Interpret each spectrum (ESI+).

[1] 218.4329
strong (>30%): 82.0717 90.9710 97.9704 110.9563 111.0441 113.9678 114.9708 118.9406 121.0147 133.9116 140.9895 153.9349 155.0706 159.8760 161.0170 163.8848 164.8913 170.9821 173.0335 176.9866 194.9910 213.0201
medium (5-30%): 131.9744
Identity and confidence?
Not annotated. Observed at 10.5 min.

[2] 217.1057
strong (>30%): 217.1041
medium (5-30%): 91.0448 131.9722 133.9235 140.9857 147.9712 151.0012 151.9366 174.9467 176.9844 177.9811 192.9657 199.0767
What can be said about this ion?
Not annotated. Observed at 11.3 min.

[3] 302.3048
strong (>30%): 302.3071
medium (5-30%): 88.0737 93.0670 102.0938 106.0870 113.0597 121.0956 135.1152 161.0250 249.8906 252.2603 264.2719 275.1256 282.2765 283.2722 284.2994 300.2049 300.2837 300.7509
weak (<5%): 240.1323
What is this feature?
Unknown. Observed at 11.7 min.

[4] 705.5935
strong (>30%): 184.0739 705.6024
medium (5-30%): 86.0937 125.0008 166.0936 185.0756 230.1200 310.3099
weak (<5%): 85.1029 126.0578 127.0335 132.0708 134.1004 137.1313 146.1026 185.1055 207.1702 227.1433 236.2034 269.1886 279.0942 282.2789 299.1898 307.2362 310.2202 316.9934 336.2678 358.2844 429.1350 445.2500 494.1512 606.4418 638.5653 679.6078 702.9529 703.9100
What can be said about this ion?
Lipid: SM 34:0;O2 (C39H81N2O6P, [M+H]+). Observed at 12.0 min.
Peak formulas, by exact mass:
184.0739 C12H10NO+
207.1702 C9H23N2O3+
269.1886 C19H25O+
310.3099 C20H40NO+
336.2678 C24H34N+

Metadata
Source: Homo sapiens
Mass spectrometer: maXis
Extract: 90% ethanol-water
Material: feces (swab extract)
Title: AMG Veg 500 09222016
Keywords: fecal, American Gut, plant eaters
MassIVE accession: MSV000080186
